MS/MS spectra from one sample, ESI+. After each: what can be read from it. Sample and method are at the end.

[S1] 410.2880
148.0606/100 (C5H10NO4+)
410.2884/100 (precursor)
130.0505/41 (C5H8NO3+)
263.2375/21 (C18H31O+)
245.2209/9
364.2942/8
408.2725/7
149.0596/6 (C9H9O2+)
392.2735/6
165.1665/5
264.2428/5
95.0811/5
189.0912/5 (C12H13O2+)
408.1851/5
121.1000/5 (C9H13+)
163.1491/5 (C12H19+)
273.1563/4
119.0819/4
246.2373/4
107.0868/4 (C8H11+)
Interpretation: Ion C23H40NO5+, likely [M+H]+ of C23H39NO5; structure open. Elutes at 322 s.

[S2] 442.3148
342.2272/100 (C18H32NO5+)
344.2428/18 (C18H34NO5+ (loss of C6H10O))
324.2144/17 (C18H30NO4+)
343.2280/15
442.3156/13 (precursor)
226.1430/13 (C12H20NO3+)
184.1331/8 (C10H18NO2+)
282.2019/5
325.2197/5
116.1069/5 (C6H14NO+)
Interpretation: Level 4: C24H43NO6 | [M+H]+. Elutes at 349 s.

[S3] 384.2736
148.0607/100 (C5H10NO4+)
384.2747/91 (precursor)
130.0517/66 (C5H8NO3+)
102.0555/31 (C4H8NO2+)
123.0471/21
105.0405/20
366.2701/19
148.0322/18
293.2087/17 (C18H29O3+ (loss of C3H9NO2))
367.2896/12
219.2095/12 (C16H27+)
213.1538/12
237.2099/12
382.2654/11
130.0134/11 (C4H4NO4+)
338.2618/10
149.0620/9
189.1170/9
134.1120/8
291.1981/8 (C18H27O3+ (loss of C3H11NO2))
365.2849/8
97.1023/8 (C7H13+)
337.1698/8
198.1061/7
137.0975/7 (C9H13O+)
193.1243/7 (C12H17O2+)
278.1736/7
226.2163/7 (C14H28NO+)
Interpretation: The ion is C21H38NO5+. Elutes at 363 s.

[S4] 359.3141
265.2532/100 (C18H33O+ (loss of C3H10O3))
341.3047/83 (C21H41O3+ (loss of H2O))
323.2931/33 (C21H39O2+ (loss of 2 H2O))
247.2411/31 (C18H31+)
342.3083/22
266.2531/18
163.0746/10
135.1201/9
95.0891/9
324.2996/8
283.2686/7
111.1193/7
121.1032/6
267.2583/6
109.0996/6 (C8H13+)
123.1164/5 (C9H15+)
248.2485/5
97.1038/5
125.1344/4
Interpretation: Ion C21H43O4+, likely [M+H]+ of C21H42O4; structure open. Elutes at 402 s.

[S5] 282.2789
282.2778/100 (precursor)
265.2518/14 (C18H33O+ (loss of NH3))
247.2405/9 (C18H31+ (loss of H2O + NH3))
266.2540/3
97.1017/3 (C7H13+)
95.0859/2 (C7H11+)
111.1164/2 (C8H15+)
151.1455/2
125.1323/2 (C9H17+)
135.1171/2 (C10H15+)
128.1105/2
109.1022/2 (C8H13+)
97.0675/2
191.1772/2
125.0978/2 (C8H13O+)
83.0873/1 (C6H11+)
198.1862/1 (C12H24NO+ (loss of C6H12))
100.0642/1
167.1461/1
121.1022/1 (C9H13+)
243.2371/1
153.1246/1
163.1474/1
170.1497/1
100.0751/1 (C5H10NO+)
149.1324/1 (C11H17+)
240.2666/1 (C16H34N+ (loss of C2H2O))
248.2275/1
Interpretation: The ion is C18H36NO+. Elutes at 435 s.

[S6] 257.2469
257.2473/100 (precursor)
103.0748/4 (C5H11O2+)
89.0597/3
85.1016/3 (C6H13+)
101.0605/2 (C5H9O2+)
131.1093/1
125.0999/1
107.0855/1 (C8H11+)
145.1260/1
97.0650/1 (C6H9O+)
173.1524/1 (C10H21O2+ (loss of C6H12))
171.1386/1 (C10H19O2+ (loss of C6H14))
97.1006/1 (C7H13+)
201.1794/1
121.1058/1
117.0972/1
97.0784/1
219.2141/1
103.0481/1
109.0987/1
177.1585/1
139.1150/1
115.0817/1
187.1676/1 (C11H23O2+ (loss of C5H10))
123.1121/1
99.1199/1
93.0731/1
163.1494/1
Interpretation: The ion is C16H33O2+. Elutes at 455 s.
Possible structures for C16H32O2 [M+H]+ (probability): 0.23 Methyl pentadecanoate, CCCCCCCCCCCCCCC(=O)OC | 0.77 none of these

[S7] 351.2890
277.2175/100 (C18H29O2+ (loss of C4H10O))
351.2907/33 (precursor)
349.2682/18
278.2156/15
151.1136/13 (C10H15O+)
109.1005/8 (C8H13+)
179.1420/8 (C12H19O+)
245.1772/7
189.1143/6
107.0902/5
165.1318/4
95.0865/4 (C7H11+)
163.1162/4
259.2023/4
Interpretation: The ion is C22H39O3+. Elutes at 468 s.

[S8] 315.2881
239.2363/100 (C16H31O+ (loss of C3H8O2))
297.2781/58 (C19H37O2+ (loss of H2O))
149.0592/41
95.0874/14
240.2388/12
315.2893/6 (precursor)
125.1309/6 (C9H17+)
137.1359/6
298.2817/6
97.0987/5
109.1047/5
Interpretation: Ion C19H39O3+, likely [M+H]+ of C19H38O3; structure open. Elutes at 473 s.
Possible structures for C19H38O3 [M+H]+ (probability): 0.18 3-hydroxypropyl hexadecanoate, CCCCCCCCCCCCCCCC(=O)OCCCO | 0.05 2-hydroxypropyl hexadecanoate, CCCCCCCCCCCCCCCC(=O)OCC(C)O | 0.77 none of these

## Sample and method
Organism or sample type: Homo sapiens
Acquired on: maXis
Clinical group: deceased
Material: skin swab
Method: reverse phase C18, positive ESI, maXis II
Extract: 80% methanol
Treatment: decomposition of donor body outdoors
Project: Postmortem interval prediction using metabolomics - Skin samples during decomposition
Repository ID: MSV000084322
